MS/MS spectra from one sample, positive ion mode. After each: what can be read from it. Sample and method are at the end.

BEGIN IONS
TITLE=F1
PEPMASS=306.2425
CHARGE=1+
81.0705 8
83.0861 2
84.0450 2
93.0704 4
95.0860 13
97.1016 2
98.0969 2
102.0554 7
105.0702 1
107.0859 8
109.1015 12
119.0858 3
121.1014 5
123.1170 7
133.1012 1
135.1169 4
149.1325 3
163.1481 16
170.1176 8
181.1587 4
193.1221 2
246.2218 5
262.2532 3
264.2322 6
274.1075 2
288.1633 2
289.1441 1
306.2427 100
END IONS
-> Composition C19H32NO2+; not identified further. Confidence 0.99. tR 401 s.

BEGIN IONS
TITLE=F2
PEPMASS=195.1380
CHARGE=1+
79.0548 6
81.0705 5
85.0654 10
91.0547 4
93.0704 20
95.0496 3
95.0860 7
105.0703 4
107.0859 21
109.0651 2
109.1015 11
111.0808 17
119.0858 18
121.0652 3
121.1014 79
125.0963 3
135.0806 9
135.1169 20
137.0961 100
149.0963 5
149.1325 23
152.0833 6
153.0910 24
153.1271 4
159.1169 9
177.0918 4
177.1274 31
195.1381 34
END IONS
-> Fragment formulas: 137.0961 C9H13O+, 121.1014 C9H13+. Composition C12H19O2+; not identified further. Confidence 1.00. tR 401 s.

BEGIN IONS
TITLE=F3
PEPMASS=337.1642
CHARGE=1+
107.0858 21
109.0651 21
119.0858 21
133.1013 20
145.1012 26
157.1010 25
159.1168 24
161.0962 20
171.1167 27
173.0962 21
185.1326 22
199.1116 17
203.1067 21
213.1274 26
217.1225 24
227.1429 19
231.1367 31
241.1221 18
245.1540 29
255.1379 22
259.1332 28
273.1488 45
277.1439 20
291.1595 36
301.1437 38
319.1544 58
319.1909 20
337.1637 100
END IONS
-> Peaks explained: 319.1544 C18H23O5+, 301.1437 C18H21O4+, 273.1488 C17H21O3+. Composition C18H25O6+; not identified further. Confidence 1.00. tR 403 s.

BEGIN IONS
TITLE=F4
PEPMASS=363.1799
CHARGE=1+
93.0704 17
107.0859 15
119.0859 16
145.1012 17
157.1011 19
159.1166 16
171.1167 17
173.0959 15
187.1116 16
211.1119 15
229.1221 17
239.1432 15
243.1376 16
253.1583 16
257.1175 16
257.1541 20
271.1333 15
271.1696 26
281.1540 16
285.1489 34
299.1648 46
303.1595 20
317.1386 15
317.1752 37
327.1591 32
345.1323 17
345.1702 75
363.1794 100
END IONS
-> Fragment formulas: 345.1702 C20H25O5+, 327.1591 C20H23O4+, 317.1752 C19H25O4+, 299.1648 C19H23O3+, 285.1489 C18H21O3+, 271.1696 C18H23O2+. Composition C20H27O6+; not identified further. Confidence 1.00. tR 404 s.

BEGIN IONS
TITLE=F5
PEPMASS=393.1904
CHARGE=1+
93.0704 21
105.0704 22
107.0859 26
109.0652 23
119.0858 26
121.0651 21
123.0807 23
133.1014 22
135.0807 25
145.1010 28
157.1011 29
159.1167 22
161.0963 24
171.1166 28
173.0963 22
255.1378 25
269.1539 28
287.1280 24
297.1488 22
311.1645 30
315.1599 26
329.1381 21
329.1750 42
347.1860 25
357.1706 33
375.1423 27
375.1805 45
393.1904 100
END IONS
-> Composition C21H29O7+; not identified further. Confidence 1.00. tR 405 s.

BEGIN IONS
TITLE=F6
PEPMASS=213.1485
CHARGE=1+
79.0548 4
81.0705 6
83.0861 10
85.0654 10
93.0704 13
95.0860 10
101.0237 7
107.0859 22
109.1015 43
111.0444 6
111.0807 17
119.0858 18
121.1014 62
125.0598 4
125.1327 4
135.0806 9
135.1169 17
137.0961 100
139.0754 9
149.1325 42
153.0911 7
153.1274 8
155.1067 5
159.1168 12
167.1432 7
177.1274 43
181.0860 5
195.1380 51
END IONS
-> Peaks explained: 195.1380 C12H19O2+, 137.0961 C9H13O+, 121.1014 C9H13+. Composition C12H21O3+; not identified further. Confidence 1.00. tR 407 s.

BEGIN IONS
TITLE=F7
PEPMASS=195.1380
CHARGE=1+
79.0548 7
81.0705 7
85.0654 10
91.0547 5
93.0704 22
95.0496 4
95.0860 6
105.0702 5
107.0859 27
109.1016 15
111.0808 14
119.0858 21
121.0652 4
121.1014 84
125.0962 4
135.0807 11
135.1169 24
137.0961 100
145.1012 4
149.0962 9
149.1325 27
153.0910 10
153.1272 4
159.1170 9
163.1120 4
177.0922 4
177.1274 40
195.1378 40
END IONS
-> Fragment formulas: 137.0961 C9H13O+, 121.1014 C9H13+. Composition C12H19O2+; not identified further. Confidence 1.00. tR 407 s.

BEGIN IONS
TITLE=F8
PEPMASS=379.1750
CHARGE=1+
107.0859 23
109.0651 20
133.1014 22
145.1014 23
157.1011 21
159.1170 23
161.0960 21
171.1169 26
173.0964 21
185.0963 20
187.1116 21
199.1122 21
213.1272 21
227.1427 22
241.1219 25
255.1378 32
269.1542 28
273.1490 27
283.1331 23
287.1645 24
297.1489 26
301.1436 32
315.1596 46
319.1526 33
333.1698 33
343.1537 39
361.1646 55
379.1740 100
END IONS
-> Fragment formulas: 361.1646 C20H25O6+, 333.1698 C19H25O5+, 315.1596 C19H23O4+, 301.1436 C18H21O4+, 269.1542 C18H21O2+, 255.1378 C17H19O2+. C20H27O7+; most likely C20H26O7 as [M+H]+. No structure assigned. Confidence 0.92. tR 407 s.

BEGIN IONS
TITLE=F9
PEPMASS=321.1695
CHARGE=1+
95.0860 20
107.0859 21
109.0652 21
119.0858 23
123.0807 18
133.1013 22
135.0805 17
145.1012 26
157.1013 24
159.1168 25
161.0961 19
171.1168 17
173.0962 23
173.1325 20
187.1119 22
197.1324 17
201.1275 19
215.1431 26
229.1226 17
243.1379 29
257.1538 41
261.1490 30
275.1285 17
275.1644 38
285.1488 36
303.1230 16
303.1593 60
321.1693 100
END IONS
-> Fragment formulas: 303.1593 C18H23O4+, 275.1644 C17H23O3+, 257.1538 C17H21O2+. C18H25O5+; most likely C18H24O5 as [M+H]+. No structure assigned. Confidence 0.88. tR 408 s.

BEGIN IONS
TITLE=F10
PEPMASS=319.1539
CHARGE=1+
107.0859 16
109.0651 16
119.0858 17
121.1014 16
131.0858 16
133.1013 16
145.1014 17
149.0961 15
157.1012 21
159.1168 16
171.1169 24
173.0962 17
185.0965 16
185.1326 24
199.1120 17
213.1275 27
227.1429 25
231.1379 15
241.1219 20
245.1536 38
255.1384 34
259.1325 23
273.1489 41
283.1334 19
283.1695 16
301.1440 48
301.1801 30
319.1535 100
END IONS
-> Fragments: 301.1440 C18H21O4+, 273.1489 C17H21O3+. Composition C18H23O5+; not identified further. Confidence 1.00. tR 408 s.

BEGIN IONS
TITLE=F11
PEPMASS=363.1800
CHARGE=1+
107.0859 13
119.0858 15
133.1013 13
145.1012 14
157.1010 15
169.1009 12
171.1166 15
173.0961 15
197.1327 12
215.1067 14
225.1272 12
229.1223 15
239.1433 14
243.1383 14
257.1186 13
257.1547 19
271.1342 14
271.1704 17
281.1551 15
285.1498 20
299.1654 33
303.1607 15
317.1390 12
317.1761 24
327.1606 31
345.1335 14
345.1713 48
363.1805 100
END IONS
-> Assigned ions: 345.1713 C20H25O5+, 327.1606 C20H23O4+, 317.1761 C19H25O4+, 299.1654 C19H23O3+, 285.1498 C18H21O3+, 257.1547 C17H21O2+. Composition C20H27O6+; not identified further. Confidence 1.00. tR 410 s.

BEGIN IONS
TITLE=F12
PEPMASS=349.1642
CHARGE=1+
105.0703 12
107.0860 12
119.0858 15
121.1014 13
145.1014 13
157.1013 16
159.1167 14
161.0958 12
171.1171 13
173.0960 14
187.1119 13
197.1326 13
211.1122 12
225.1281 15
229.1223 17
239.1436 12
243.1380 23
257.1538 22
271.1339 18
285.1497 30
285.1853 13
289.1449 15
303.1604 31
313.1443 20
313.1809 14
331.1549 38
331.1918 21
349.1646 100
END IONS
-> Fragment formulas: 331.1549 C19H23O5+, 303.1604 C18H23O4+, 285.1497 C18H21O3+, 243.1380 C16H19O2+. Composition C19H25O6+; not identified further. Confidence 1.00. tR 411 s.

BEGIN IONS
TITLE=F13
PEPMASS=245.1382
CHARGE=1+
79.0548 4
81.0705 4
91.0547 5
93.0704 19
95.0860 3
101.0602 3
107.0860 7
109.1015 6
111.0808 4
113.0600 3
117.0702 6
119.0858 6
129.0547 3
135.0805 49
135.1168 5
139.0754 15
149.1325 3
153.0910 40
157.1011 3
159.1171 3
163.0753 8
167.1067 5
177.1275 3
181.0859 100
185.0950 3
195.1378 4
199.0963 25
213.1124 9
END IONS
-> Fragment formulas: 181.0859 C10H13O3+, 135.0805 C9H11O+. C12H21O5+; most likely C12H20O5 as [M+H]+. No structure assigned. Confidence 0.97. tR 415 s.

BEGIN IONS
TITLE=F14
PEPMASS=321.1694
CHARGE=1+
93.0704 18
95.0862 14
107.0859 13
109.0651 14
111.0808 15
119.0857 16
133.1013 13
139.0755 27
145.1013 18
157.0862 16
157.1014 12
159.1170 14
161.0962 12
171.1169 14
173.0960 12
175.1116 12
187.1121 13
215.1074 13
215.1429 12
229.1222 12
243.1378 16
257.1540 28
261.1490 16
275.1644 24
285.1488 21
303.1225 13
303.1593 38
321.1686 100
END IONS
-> Peaks explained: 303.1593 C18H23O4+, 257.1540 C17H21O2+. C18H25O5+; most likely C18H24O5 as [M+H]+. No structure assigned. Confidence 0.83. tR 416 s.

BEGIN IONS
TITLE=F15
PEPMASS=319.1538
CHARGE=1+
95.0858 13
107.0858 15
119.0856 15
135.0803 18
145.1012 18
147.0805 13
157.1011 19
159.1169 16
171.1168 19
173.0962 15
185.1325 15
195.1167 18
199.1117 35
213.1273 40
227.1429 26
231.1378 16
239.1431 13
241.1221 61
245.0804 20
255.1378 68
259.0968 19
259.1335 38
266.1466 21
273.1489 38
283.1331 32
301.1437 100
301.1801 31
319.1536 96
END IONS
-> Peaks explained: 301.1437 C18H21O4+, 273.1489 C17H21O3+, 259.1335 C16H19O3+, 255.1378 C17H19O2+, 241.1221 C16H17O2+, 213.1273 C15H17O+. Composition C18H23O5+; not identified further. Confidence 1.00. tR 417 s.

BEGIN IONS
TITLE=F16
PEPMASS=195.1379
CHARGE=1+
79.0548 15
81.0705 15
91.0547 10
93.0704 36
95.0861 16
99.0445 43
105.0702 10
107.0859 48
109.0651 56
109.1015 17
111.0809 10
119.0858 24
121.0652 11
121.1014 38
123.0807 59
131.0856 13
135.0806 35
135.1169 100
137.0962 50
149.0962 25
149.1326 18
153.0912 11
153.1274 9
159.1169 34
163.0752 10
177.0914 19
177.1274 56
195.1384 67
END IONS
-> Fragments: 135.1169 C10H15+, 123.0807 C8H11O+, 109.0651 C7H9O+. Composition C12H19O2+; not identified further. Confidence 1.00. tR 419 s.

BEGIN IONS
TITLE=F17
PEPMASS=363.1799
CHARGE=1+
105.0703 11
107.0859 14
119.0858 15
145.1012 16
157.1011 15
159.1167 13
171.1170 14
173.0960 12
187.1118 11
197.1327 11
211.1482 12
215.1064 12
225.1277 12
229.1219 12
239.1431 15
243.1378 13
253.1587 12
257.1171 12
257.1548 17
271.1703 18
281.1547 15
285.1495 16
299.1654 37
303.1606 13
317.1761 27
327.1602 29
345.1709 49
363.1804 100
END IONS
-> Peaks explained: 345.1709 C20H25O5+, 299.1654 C19H23O3+. C20H27O6+; most likely C20H26O6 as [M+H]+. No structure assigned. Confidence 0.93. tR 425 s.

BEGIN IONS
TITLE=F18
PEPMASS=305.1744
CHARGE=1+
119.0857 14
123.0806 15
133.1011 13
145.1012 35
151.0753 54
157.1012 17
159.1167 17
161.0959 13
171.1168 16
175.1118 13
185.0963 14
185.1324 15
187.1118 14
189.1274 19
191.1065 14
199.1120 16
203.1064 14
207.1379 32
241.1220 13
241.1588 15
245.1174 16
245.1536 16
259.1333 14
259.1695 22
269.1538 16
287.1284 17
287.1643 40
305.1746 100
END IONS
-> Fragments: 287.1643 C18H23O3+, 151.0753 C9H11O2+, 145.1012 C11H13+. Composition C18H25O4+; not identified further. Confidence 0.98. tR 426 s.

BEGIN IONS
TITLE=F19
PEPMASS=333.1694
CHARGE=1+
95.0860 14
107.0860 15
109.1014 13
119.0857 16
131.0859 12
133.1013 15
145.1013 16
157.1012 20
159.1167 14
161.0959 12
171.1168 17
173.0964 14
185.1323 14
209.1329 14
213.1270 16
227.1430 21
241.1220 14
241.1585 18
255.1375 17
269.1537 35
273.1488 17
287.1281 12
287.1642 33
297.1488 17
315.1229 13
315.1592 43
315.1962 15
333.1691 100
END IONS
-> Peaks explained: 315.1592 C19H23O4+, 269.1537 C18H21O2+. Composition C19H25O5+; not identified further. Confidence 1.00. tR 427 s.

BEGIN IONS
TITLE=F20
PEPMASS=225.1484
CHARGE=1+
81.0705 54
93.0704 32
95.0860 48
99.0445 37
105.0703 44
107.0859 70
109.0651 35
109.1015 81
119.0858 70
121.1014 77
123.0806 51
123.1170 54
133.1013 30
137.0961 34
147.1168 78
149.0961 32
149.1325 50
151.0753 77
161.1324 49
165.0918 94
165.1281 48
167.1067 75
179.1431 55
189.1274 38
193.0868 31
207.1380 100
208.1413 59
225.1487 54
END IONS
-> Fragments: 207.1380 C13H19O2+, 165.0918 C10H13O2+, 151.0753 C9H11O2+, 147.1168 C11H15+, 121.1014 C9H13+, 109.1015 C8H13+. C13H21O3+; most likely C13H20O3 as [M+H]+. No structure assigned. Confidence 0.76. tR 428 s.

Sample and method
Source given for the study: environmental samples
Acquired on: Q Exactive
Study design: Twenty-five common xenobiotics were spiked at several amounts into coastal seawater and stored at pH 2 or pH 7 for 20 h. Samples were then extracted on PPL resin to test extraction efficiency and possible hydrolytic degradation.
Dose: 10 ng
Treatment: xenobiotic mix spike
Time: 20 h
Material: seawater extracted on PPL resin
Setting: coastal seawater pier
Storage ph: 2
Project: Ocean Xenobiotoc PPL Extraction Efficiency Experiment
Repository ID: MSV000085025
